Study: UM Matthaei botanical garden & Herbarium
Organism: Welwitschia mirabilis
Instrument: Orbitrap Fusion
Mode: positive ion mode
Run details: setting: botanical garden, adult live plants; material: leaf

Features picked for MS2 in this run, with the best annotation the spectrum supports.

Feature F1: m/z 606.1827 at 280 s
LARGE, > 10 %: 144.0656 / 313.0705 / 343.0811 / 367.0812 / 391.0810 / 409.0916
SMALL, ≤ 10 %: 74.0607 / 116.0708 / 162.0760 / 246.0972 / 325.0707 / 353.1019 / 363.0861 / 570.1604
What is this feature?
C28H32NO14+; most likely C28H31NO14 as [M+H]+. No structure assigned. Likely class: Flavonoids. Confidence 0.99.
Peak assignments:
- m/z 570.1604 C28H28NO12+ loss of 2 H2O
- m/z 409.0916 C22H17O8+
- m/z 367.0812 C20H15O7+
- m/z 363.0861 C21H15O6+
- m/z 353.1019 C20H17O6+
- m/z 343.0811 C18H15O7+
- m/z 325.0707 C18H13O6+
- m/z 313.0705 C17H13O6+
- m/z 246.0972 C10H16NO6+
- m/z 162.0760 C6H12NO4+
- m/z 144.0656 C6H10NO3+
- m/z 116.0708 C5H10NO2+
- m/z 74.0607 C3H8NO+

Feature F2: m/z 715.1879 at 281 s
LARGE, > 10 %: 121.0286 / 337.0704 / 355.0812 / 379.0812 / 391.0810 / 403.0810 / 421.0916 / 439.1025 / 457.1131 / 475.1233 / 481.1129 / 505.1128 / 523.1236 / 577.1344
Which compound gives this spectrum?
C34H35O17+; most likely C34H34O17 as [M+H]+. No structure assigned. Likely class: Flavonoids. Confidence 1.00.
Structure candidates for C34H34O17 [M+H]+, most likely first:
- O=C(OC1C(c2c(O)c(C3OC(CO)C(O)C(O)C3O)c(O)c3c(=O)cc(-c4ccc(O)cc4)oc23)OC(CO)C(O)C1O)c1ccc(O)cc1 (in silico), p=7%
- O=C(OC1C(c2c(O)c(C3OC(CO)C(O)C(O)C3O)c3oc(-c4ccc(O)cc4)cc(=O)c3c2O)OC(CO)C(O)C1O)c1ccc(O)cc1 (in silico), p=3%
- other, p=90%
Peak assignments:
- m/z 577.1344 C30H25O12+
- m/z 523.1236 C27H23O11+
- m/z 505.1128 C27H21O10+
- m/z 481.1129 C25H21O10+
- m/z 475.1233 C23H23O11+
- m/z 457.1131 C23H21O10+
- m/z 439.1025 C23H19O9+
- m/z 421.0916 C23H17O8+
- m/z 403.0810 C23H15O7+
- m/z 391.0810 C22H15O7+
- m/z 379.0812 C21H15O7+
- m/z 355.0812 C19H15O7+
- m/z 337.0704 C19H13O6+
- m/z 121.0286 C7H5O2+

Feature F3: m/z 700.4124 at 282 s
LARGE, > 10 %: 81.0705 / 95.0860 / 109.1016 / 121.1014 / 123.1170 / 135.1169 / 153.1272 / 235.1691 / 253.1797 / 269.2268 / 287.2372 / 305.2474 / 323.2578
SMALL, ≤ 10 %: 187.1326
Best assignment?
C32H62NO15+; most likely C32H58O15 as [M+NH4]+. No structure assigned. Likely class: Prenol lipids. Confidence 0.97.
Peak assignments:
- m/z 323.2578 C20H35O3+
- m/z 305.2474 C20H33O2+
- m/z 287.2372 C20H31O+
- m/z 269.2268 C20H29+
- m/z 253.1797 C15H25O3+
- m/z 235.1691 C15H23O2+
- m/z 187.1326 C10H19O3+
- m/z 153.1272 C10H17O+
- m/z 135.1169 C10H15+
- m/z 123.1170 C9H15+
- m/z 121.1014 C9H13+
- m/z 109.1016 C8H13+
- m/z 95.0860 C7H11+
- m/z 81.0705 C6H9+

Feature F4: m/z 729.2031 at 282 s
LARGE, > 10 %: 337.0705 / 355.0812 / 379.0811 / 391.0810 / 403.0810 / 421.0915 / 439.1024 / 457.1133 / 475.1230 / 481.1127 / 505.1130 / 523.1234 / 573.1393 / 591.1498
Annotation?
C35H37O17+; most likely C35H36O17 as [M+H]+. No structure assigned. Likely class: Flavonoids. Confidence 0.99.
Peak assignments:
- m/z 591.1498 C31H27O12+
- m/z 523.1234 C27H23O11+
- m/z 505.1130 C27H21O10+
- m/z 481.1127 C25H21O10+
- m/z 475.1230 C23H23O11+
- m/z 457.1133 C23H21O10+
- m/z 439.1024 C23H19O9+
- m/z 421.0915 C23H17O8+
- m/z 403.0810 C23H15O7+
- m/z 391.0810 C22H15O7+
- m/z 379.0811 C21H15O7+
- m/z 355.0812 C19H15O7+
- m/z 337.0705 C19H13O6+

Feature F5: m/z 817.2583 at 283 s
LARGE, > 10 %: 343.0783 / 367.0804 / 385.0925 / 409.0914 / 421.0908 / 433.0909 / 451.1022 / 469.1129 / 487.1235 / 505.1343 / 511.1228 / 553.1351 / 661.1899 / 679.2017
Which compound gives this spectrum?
Not annotated.

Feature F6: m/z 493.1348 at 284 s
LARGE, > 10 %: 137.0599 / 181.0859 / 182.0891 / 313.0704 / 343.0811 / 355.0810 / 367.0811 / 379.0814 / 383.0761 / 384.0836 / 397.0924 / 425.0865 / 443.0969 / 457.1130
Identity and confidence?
Composition C23H25O12+; not identified further. Confidence 0.99.
Peak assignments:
- m/z 457.1130 C23H21O10+ loss of 2 H2O
- m/z 443.0969 C22H19O10+ loss of CH6O2
- m/z 425.0865 C22H17O9+ loss of CH8O3
- m/z 397.0924 C21H17O8+ loss of C2H8O4
- m/z 384.0836 C20H16O8+•
- m/z 383.0761 C20H15O8+
- m/z 379.0814 C21H15O7+
- m/z 367.0811 C20H15O7+
- m/z 355.0810 C19H15O7+
- m/z 343.0811 C18H15O7+
- m/z 313.0704 C17H13O6+
- m/z 181.0859 C10H13O3+
- m/z 137.0599 C8H9O2+

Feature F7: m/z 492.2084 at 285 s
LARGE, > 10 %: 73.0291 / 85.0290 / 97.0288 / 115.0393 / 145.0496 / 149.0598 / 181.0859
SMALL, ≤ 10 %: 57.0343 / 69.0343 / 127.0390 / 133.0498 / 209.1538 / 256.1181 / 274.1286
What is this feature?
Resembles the [M+NH4]+ spectrum of Gaultherin (COC(=O)c1ccccc1OC1OC(COC2OCC(O)C(O)C2O)C(O)C(O)C1O, m/z 464.1763); the precursor differs by +C2H4. Formula C21H30O12, [M+NH4]+. Treat the relationship as a lead only.
Peak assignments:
- m/z 181.0859 C10H13O3+
- m/z 149.0598 C9H9O2+
- m/z 145.0496 C6H9O4+
- m/z 133.0498 C5H9O4+
- m/z 127.0390 C6H7O3+
- m/z 115.0393 C5H7O3+
- m/z 97.0288 C5H5O2+
- m/z 85.0290 C4H5O2+
- m/z 73.0291 C3H5O2+
- m/z 69.0343 C4H5O+
- m/z 57.0343 C3H5O+

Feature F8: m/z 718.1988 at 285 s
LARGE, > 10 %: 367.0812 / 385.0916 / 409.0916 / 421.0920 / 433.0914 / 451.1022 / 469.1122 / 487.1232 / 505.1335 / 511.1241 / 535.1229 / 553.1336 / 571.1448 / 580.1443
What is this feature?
Composition C33H36NO17+; not identified further. Confidence 0.94.
Peak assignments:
- m/z 580.1443 C29H26NO12+
- m/z 571.1448 C28H27O13+
- m/z 553.1336 C28H25O12+
- m/z 535.1229 C28H23O11+
- m/z 511.1241 C26H23O11+
- m/z 505.1335 C24H25O12+
- m/z 487.1232 C24H23O11+
- m/z 469.1122 C24H21O10+
- m/z 451.1022 C24H19O9+
- m/z 433.0914 C24H17O8+
- m/z 421.0920 C23H17O8+
- m/z 409.0916 C22H17O8+
- m/z 385.0916 C20H17O8+
- m/z 367.0812 C20H15O7+

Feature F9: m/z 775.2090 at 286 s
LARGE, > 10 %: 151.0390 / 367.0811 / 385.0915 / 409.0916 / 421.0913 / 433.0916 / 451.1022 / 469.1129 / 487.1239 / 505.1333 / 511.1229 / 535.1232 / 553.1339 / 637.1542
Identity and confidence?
C36H39O19+; most likely C36H38O19 as [M+H]+. No structure assigned. Likely class: Flavonoids. Confidence 0.97.
Structure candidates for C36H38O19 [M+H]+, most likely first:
- COc1cc(C(=O)OC2C(c3c(O)c(C4OC(CO)C(O)C(O)C4O)c(O)c4c(=O)cc(-c5ccc(O)c(OC)c5)oc34)OC(CO)C(O)C2O)ccc1O (in silico), p=16%
- other, p=84%
Peak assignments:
- m/z 637.1542 C32H29O14+
- m/z 553.1339 C28H25O12+
- m/z 535.1232 C28H23O11+
- m/z 511.1229 C26H23O11+
- m/z 505.1333 C24H25O12+
- m/z 487.1239 C24H23O11+
- m/z 469.1129 C24H21O10+
- m/z 451.1022 C24H19O9+
- m/z 433.0916 C24H17O8+
- m/z 421.0913 C23H17O8+
- m/z 409.0916 C22H17O8+
- m/z 385.0915 C20H17O8+
- m/z 367.0811 C20H15O7+
- m/z 151.0390 C8H7O3+

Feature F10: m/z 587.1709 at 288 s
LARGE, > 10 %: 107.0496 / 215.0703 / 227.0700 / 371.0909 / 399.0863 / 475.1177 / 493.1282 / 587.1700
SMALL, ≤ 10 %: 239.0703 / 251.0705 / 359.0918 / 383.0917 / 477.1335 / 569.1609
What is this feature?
C36H27O8+; most likely C36H26O8 as [M+H]+. No structure assigned. Confidence 0.98.
Structure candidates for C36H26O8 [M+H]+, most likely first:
- Oc1ccc(-c2oc3cc(O)c4c5c3c2-c2cc(O)cc(O)c2C(c2ccc(O)cc2)C5CC4c2cc(O)cc(O)c2)cc1 (in silico), p=14%
- other, p=86%
Peak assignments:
- m/z 587.1700 C36H27O8+ (precursor)
- m/z 569.1609 C36H25O7+ loss of H2O
- m/z 493.1282 C30H21O7+ loss of C6H6O
- m/z 477.1335 C30H21O6+
- m/z 475.1177 C30H19O6+
- m/z 399.0863 C24H15O6+
- m/z 383.0917 C24H15O5+
- m/z 371.0909 C23H15O5+
- m/z 359.0918 C22H15O5+
- m/z 251.0705 C16H11O3+
- m/z 239.0703 C15H11O3+
- m/z 227.0700 C14H11O3+
- m/z 215.0703 C13H11O3+
- m/z 107.0496 C7H7O+

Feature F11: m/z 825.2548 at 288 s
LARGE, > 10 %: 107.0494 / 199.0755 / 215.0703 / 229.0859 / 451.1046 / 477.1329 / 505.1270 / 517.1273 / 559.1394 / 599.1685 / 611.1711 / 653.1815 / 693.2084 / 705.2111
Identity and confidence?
C48H41O13+; most likely C48H40O13 as [M+H]+. No structure assigned. Likely class: 2-arylbenzofuran flavonoids. Confidence 0.93.
Peak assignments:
- m/z 705.2111 C44H33O9+
- m/z 653.1815 C40H29O9+
- m/z 611.1711 C38H27O8+
- m/z 599.1685 C37H27O8+
- m/z 559.1394 C34H23O8+
- m/z 517.1273 C32H21O7+
- m/z 505.1270 C31H21O7+
- m/z 477.1329 C30H21O6+
- m/z 451.1046 C24H19O9+
- m/z 229.0859 C14H13O3+
- m/z 215.0703 C13H11O3+
- m/z 199.0755 C13H11O2+
- m/z 107.0494 C7H7O+

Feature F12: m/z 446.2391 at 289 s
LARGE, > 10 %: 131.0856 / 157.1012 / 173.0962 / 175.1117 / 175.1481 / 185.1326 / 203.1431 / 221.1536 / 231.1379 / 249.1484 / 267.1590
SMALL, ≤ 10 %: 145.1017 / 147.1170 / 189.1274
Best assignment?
C21H36NO9+; most likely C21H32O9 as [M+NH4]+. No structure assigned. Confidence 0.98.
Peak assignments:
- m/z 267.1590 C15H23O4+
- m/z 249.1484 C15H21O3+
- m/z 231.1379 C15H19O2+
- m/z 221.1536 C14H21O2+
- m/z 203.1431 C14H19O+
- m/z 189.1274 C13H17O+
- m/z 185.1326 C14H17+
- m/z 175.1481 C13H19+
- m/z 175.1117 C12H15O+
- m/z 173.0962 C12H13O+
- m/z 157.1012 C12H13+
- m/z 147.1170 C11H15+
- m/z 145.1017 C11H13+
- m/z 131.0856 C10H11+

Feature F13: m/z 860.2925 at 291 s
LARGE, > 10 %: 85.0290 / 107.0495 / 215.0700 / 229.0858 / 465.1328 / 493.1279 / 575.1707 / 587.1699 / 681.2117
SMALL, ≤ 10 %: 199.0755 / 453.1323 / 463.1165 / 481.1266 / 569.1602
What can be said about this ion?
C48H46NO14+; most likely C48H42O14 as [M+NH4]+. No structure assigned. Likely class: 2-arylbenzofuran flavonoids. Confidence 0.99.
Peak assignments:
- m/z 681.2117 C42H33O9+
- m/z 587.1699 C36H27O8+
- m/z 575.1707 C35H27O8+
- m/z 569.1602 C36H25O7+
- m/z 493.1279 C30H21O7+
- m/z 481.1266 C29H21O7+
- m/z 465.1328 C29H21O6+
- m/z 463.1165 C29H19O6+
- m/z 453.1323 C28H21O6+
- m/z 229.0858 C14H13O3+
- m/z 215.0700 C13H11O3+
- m/z 199.0755 C13H11O2+
- m/z 107.0495 C7H7O+
- m/z 85.0290 C4H5O2+

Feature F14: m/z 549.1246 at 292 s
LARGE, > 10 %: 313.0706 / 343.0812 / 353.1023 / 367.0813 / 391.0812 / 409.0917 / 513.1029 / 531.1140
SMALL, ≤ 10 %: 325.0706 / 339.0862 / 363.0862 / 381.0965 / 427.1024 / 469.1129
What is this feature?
C25H25O14+; most likely C25H24O14 as [M+H]+. No structure assigned. Confidence 1.00.
Structure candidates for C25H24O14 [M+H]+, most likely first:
- COc1cc(-c2cc(=O)c3c(O)c(C4OC(COC(=O)CC(=O)O)C(O)C(O)C4O)c(O)cc3o2)ccc1O (in silico), p=16%
- COc1ccc(-c2cc(=O)c3c(O)c(C4OC(COC(=O)CC(=O)O)C(O)C(O)C4O)c(O)cc3o2)cc1O (in silico), p=3%
- other, p=81%
Peak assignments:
- m/z 531.1140 C25H23O13+ loss of H2O
- m/z 513.1029 C25H21O12+ loss of 2 H2O
- m/z 469.1129 C24H21O10+ loss of CH4O4
- m/z 427.1024 C22H19O9+
- m/z 409.0917 C22H17O8+
- m/z 391.0812 C22H15O7+
- m/z 381.0965 C21H17O7+
- m/z 367.0813 C20H15O7+
- m/z 363.0862 C21H15O6+
- m/z 353.1023 C20H17O6+
- m/z 343.0812 C18H15O7+
- m/z 339.0862 C19H15O6+
- m/z 325.0706 C18H13O6+
- m/z 313.0706 C17H13O6+

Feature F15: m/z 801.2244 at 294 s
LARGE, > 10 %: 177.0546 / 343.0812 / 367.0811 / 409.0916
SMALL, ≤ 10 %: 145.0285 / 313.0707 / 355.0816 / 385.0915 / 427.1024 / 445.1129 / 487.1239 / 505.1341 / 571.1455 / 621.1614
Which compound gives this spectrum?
[M+H]+ of C38H40O19: isoscoparin 2''-[6-(E)-feruloylglucoside], COc1cc(C=CC(=O)OCC2OC(OC3C(c4c(O)cc5oc(-c6ccc(O)c(OC)c6)cc(=O)c5c4O)OC(CO)C(O)C3O)C(O)C(O)C2O)ccc1O, or an isomer much like it. Likely class: Flavonoids. Confidence 0.95.
Peak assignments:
- m/z 505.1341 C24H25O12+
- m/z 487.1239 C24H23O11+
- m/z 445.1129 C22H21O10+
- m/z 427.1024 C22H19O9+
- m/z 409.0916 C22H17O8+
- m/z 385.0915 C20H17O8+
- m/z 367.0811 C20H15O7+
- m/z 355.0816 C19H15O7+
- m/z 343.0812 C18H15O7+
- m/z 313.0707 C17H13O6+
- m/z 177.0546 C10H9O3+
- m/z 145.0285 C9H5O2+

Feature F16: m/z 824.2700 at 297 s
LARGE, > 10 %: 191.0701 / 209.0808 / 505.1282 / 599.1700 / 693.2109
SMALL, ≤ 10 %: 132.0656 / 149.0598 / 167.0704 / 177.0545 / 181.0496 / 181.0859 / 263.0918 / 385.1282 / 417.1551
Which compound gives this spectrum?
Not annotated.

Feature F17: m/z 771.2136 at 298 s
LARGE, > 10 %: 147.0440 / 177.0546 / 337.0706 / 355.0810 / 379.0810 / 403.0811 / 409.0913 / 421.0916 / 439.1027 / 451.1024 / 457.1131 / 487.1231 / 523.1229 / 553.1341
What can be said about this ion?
Composition C37H39O18+; not identified further. Confidence 1.00.
Peak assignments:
- m/z 553.1341 C28H25O12+
- m/z 523.1229 C27H23O11+
- m/z 487.1231 C24H23O11+
- m/z 457.1131 C23H21O10+
- m/z 451.1024 C24H19O9+
- m/z 439.1027 C23H19O9+
- m/z 421.0916 C23H17O8+
- m/z 409.0913 C22H17O8+
- m/z 403.0811 C23H15O7+
- m/z 379.0810 C21H15O7+
- m/z 355.0810 C19H15O7+
- m/z 337.0706 C19H13O6+
- m/z 177.0546 C10H9O3+
- m/z 147.0440 C9H7O2+

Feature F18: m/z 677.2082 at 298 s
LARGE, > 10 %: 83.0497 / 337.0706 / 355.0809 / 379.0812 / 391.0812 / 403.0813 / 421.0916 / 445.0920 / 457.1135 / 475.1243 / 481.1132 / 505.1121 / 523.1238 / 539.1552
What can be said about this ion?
C32H37O16+; most likely C32H36O16 as [M+H]+. No structure assigned. Confidence 0.99.
Peak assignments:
- m/z 539.1552 C28H27O11+
- m/z 481.1132 C25H21O10+
- m/z 475.1243 C23H23O11+
- m/z 457.1135 C23H21O10+
- m/z 421.0916 C23H17O8+
- m/z 391.0812 C22H15O7+
- m/z 379.0812 C21H15O7+
- m/z 355.0809 C19H15O7+
- m/z 337.0706 C19H13O6+
- m/z 83.0497 C5H7O+

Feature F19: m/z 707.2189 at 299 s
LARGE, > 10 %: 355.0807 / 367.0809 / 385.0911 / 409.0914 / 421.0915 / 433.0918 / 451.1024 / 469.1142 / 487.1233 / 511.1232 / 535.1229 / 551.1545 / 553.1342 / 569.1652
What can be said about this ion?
C33H39O17+; most likely C33H38O17 as [M+H]+. No structure assigned. Likely class: Flavonoids. Confidence 0.98.
Peak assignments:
- m/z 569.1652 C29H29O12+
- m/z 511.1232 C26H23O11+
- m/z 487.1233 C24H23O11+
- m/z 469.1142 C24H21O10+
- m/z 451.1024 C24H19O9+
- m/z 421.0915 C23H17O8+
- m/z 409.0914 C22H17O8+
- m/z 385.0911 C20H17O8+
- m/z 367.0809 C20H15O7+
- m/z 355.0807 C19H15O7+

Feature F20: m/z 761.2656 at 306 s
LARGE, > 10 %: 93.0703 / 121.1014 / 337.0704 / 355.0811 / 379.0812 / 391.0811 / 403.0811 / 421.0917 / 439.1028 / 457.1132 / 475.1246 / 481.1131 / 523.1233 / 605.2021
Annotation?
C37H45O17+; most likely C37H44O17 as [M+H]+. No structure assigned. Likely class: Flavonoids. Confidence 0.95.
Peak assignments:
- m/z 523.1233 C27H23O11+
- m/z 481.1131 C25H21O10+
- m/z 475.1246 C23H23O11+
- m/z 457.1132 C23H21O10+
- m/z 439.1028 C23H19O9+
- m/z 421.0917 C23H17O8+
- m/z 403.0811 C23H15O7+
- m/z 391.0811 C22H15O7+
- m/z 379.0812 C21H15O7+
- m/z 355.0811 C19H15O7+
- m/z 337.0704 C19H13O6+
- m/z 121.1014 C9H13+
- m/z 93.0703 C7H9+

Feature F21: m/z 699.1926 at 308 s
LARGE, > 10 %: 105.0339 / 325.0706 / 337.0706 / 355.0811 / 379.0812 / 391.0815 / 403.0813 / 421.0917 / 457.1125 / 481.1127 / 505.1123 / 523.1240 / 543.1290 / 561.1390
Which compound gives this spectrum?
C34H35O16+; most likely C34H34O16 as [M+H]+. No structure assigned. Confidence 0.99.
Peak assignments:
- m/z 561.1390 C30H25O11+
- m/z 523.1240 C27H23O11+
- m/z 505.1123 C27H21O10+
- m/z 481.1127 C25H21O10+
- m/z 457.1125 C23H21O10+
- m/z 421.0917 C23H17O8+
- m/z 403.0813 C23H15O7+
- m/z 391.0815 C22H15O7+
- m/z 379.0812 C21H15O7+
- m/z 355.0811 C19H15O7+
- m/z 337.0706 C19H13O6+
- m/z 325.0706 C18H13O6+
- m/z 105.0339 C7H5O+

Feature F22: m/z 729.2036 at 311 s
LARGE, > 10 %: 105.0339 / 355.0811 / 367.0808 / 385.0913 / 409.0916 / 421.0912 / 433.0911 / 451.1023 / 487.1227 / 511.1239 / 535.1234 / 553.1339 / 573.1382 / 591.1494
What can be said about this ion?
C35H37O17+; most likely C35H36O17 as [M+H]+. No structure assigned. Likely class: Flavonoids. Confidence 0.99.
Peak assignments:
- m/z 591.1494 C31H27O12+
- m/z 553.1339 C28H25O12+
- m/z 535.1234 C28H23O11+
- m/z 511.1239 C26H23O11+
- m/z 487.1227 C24H23O11+
- m/z 451.1023 C24H19O9+
- m/z 433.0911 C24H17O8+
- m/z 421.0912 C23H17O8+
- m/z 409.0916 C22H17O8+
- m/z 385.0913 C20H17O8+
- m/z 367.0808 C20H15O7+
- m/z 355.0811 C19H15O7+
- m/z 105.0339 C7H5O+

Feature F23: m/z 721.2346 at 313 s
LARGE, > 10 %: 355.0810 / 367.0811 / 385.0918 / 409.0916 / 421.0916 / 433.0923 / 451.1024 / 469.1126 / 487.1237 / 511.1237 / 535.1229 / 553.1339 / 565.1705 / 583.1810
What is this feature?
C34H41O17+; most likely C34H40O17 as [M+H]+. No structure assigned. Confidence 0.99.
Peak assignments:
- m/z 583.1810 C30H31O12+
- m/z 511.1237 C26H23O11+
- m/z 487.1237 C24H23O11+
- m/z 469.1126 C24H21O10+
- m/z 451.1024 C24H19O9+
- m/z 421.0916 C23H17O8+
- m/z 409.0916 C22H17O8+
- m/z 385.0918 C20H17O8+
- m/z 367.0811 C20H15O7+
- m/z 355.0810 C19H15O7+

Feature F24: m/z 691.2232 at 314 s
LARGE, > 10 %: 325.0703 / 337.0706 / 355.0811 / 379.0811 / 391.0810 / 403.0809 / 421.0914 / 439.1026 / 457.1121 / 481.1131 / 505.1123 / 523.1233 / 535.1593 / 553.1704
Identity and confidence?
C33H39O16+; most likely C33H38O16 as [M+H]+. No structure assigned. Likely class: Flavonoids. Confidence 0.99.
Peak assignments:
- m/z 553.1704 C29H29O11+
- m/z 481.1131 C25H21O10+
- m/z 457.1121 C23H21O10+
- m/z 439.1026 C23H19O9+
- m/z 421.0914 C23H17O8+
- m/z 391.0810 C22H15O7+
- m/z 379.0811 C21H15O7+
- m/z 355.0811 C19H15O7+
- m/z 337.0706 C19H13O6+
- m/z 325.0703 C18H13O6+

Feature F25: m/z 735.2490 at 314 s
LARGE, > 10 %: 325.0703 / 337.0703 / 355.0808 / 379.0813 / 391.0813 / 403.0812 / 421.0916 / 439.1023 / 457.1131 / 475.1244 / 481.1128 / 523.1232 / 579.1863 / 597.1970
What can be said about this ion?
Unassigned.

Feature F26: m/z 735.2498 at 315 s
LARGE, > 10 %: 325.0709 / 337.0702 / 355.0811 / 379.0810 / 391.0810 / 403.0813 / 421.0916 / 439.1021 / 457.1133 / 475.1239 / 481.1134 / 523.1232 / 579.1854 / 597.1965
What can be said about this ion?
No annotation.

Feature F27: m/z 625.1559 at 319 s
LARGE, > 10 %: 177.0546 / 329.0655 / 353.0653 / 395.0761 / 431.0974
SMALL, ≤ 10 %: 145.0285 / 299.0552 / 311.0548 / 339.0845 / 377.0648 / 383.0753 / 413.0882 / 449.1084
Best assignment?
Composition C31H29O14+; not identified further. Likely class: Flavonoids. Confidence 1.00.
Peak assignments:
- m/z 431.0974 C21H19O10+
- m/z 413.0882 C21H17O9+
- m/z 395.0761 C21H15O8+
- m/z 377.0648 C21H13O7+
- m/z 353.0653 C19H13O7+
- m/z 329.0655 C17H13O7+
- m/z 299.0552 C16H11O6+
- m/z 177.0546 C10H9O3+
- m/z 145.0285 C9H5O2+

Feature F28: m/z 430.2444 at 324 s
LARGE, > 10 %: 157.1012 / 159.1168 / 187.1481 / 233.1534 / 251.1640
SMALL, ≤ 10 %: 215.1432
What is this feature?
C21H36NO8+; most likely C21H32O8 as [M+NH4]+. No structure assigned. Likely class: Prenol lipids. Confidence 0.99.
Peak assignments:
- m/z 251.1640 C15H23O3+
- m/z 233.1534 C15H21O2+
- m/z 187.1481 C14H19+
- m/z 159.1168 C12H15+
- m/z 157.1012 C12H13+

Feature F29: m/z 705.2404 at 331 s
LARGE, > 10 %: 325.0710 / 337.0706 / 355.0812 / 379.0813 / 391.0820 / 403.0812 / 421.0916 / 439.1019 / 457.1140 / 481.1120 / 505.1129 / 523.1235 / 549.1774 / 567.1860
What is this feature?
C34H41O16+; most likely C34H40O16 as [M+H]+. No structure assigned. Confidence 0.97.
Peak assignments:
- m/z 567.1860 C30H31O11+
- m/z 481.1120 C25H21O10+
- m/z 457.1140 C23H21O10+
- m/z 439.1019 C23H19O9+
- m/z 421.0916 C23H17O8+
- m/z 391.0820 C22H15O7+
- m/z 379.0813 C21H15O7+
- m/z 355.0812 C19H15O7+
- m/z 337.0706 C19H13O6+
- m/z 325.0710 C18H13O6+

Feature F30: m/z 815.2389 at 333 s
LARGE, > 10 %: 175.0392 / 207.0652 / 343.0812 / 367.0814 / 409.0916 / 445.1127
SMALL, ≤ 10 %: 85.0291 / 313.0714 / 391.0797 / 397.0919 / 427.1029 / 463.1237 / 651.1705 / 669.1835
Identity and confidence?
C39H43O19+; most likely C39H42O19 as [M+H]+. No structure assigned. Likely class: Flavonoids. Confidence 0.99.
Peak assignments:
- m/z 669.1835 C33H33O15+
- m/z 651.1705 C33H31O14+
- m/z 463.1237 C22H23O11+
- m/z 445.1127 C22H21O10+
- m/z 427.1029 C22H19O9+
- m/z 409.0916 C22H17O8+
- m/z 397.0919 C21H17O8+
- m/z 391.0797 C22H15O7+
- m/z 367.0814 C20H15O7+
- m/z 343.0812 C18H15O7+
- m/z 313.0714 C17H13O6+
- m/z 207.0652 C11H11O4+
- m/z 175.0392 C10H7O3+

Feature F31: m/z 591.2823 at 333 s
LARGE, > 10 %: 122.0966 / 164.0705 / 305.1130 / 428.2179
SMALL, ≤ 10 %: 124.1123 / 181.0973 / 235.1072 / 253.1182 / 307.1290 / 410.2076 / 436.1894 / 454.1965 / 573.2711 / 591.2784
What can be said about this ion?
C32H39N4O7+; most likely C32H38N4O7 as [M+H]+. No structure assigned. Confidence 0.94.
Peak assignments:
- m/z 591.2784 C32H39N4O7+ (precursor)
- m/z 454.1965 C24H28N3O6+
- m/z 428.2179 C23H30N3O5+
- m/z 410.2076 C23H28N3O4+
- m/z 307.1290 C15H19N2O5+
- m/z 305.1130 C15H17N2O5+
- m/z 235.1072 C12H15N2O3+
- m/z 164.0705 C9H10NO2+
- m/z 124.1123 C8H14N+
- m/z 122.0966 C8H12N+

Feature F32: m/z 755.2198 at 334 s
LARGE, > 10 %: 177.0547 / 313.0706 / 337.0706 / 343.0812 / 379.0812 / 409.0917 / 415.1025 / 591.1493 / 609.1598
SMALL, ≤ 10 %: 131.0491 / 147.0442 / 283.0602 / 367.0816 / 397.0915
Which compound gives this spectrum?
C37H39O17+; most likely C37H38O17 as [M+H]+. No structure assigned. Confidence 0.93.
Structure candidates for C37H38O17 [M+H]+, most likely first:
- COc1cc(C=CC(=O)OCC2OC(c3c(O)cc4oc(-c5ccc(O)cc5)cc(=O)c4c3O)C(OC3OC(C)C(O)C(O)C3O)C(O)C2O)ccc1O (in silico), p=9%
- COc1cc(C=CC(=O)OCC2OC(c3c(O)cc(O)c4c(=O)cc(-c5ccc(O)cc5)oc34)C(OC3OC(C)C(O)C(O)C3O)C(O)C2O)ccc1O (in silico), p=6%
- other, p=85%
Peak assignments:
- m/z 609.1598 C31H29O13+
- m/z 591.1493 C31H27O12+
- m/z 415.1025 C21H19O9+
- m/z 409.0917 C22H17O8+
- m/z 397.0915 C21H17O8+
- m/z 379.0812 C21H15O7+
- m/z 367.0816 C20H15O7+
- m/z 343.0812 C18H15O7+
- m/z 337.0706 C19H13O6+
- m/z 313.0706 C17H13O6+
- m/z 283.0602 C16H11O5+
- m/z 177.0547 C10H9O3+
- m/z 147.0442 C9H7O2+
- m/z 131.0491 C9H7O+

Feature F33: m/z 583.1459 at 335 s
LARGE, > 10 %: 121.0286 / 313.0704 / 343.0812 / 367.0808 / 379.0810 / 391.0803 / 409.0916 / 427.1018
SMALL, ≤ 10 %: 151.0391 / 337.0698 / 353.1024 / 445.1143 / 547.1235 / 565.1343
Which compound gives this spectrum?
C29H27O13+; most likely C29H26O13 as [M+H]+. No structure assigned. Likely class: Flavonoids. Confidence 1.00.
Peak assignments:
- m/z 565.1343 C29H25O12+ loss of H2O
- m/z 547.1235 C29H23O11+ loss of 2 H2O
- m/z 445.1143 C22H21O10+
- m/z 427.1018 C22H19O9+
- m/z 409.0916 C22H17O8+
- m/z 391.0803 C22H15O7+
- m/z 379.0810 C21H15O7+
- m/z 367.0808 C20H15O7+
- m/z 353.1024 C20H17O6+
- m/z 343.0812 C18H15O7+
- m/z 337.0698 C19H13O6+
- m/z 313.0704 C17H13O6+
- m/z 151.0391 C8H7O3+
- m/z 121.0286 C7H5O2+
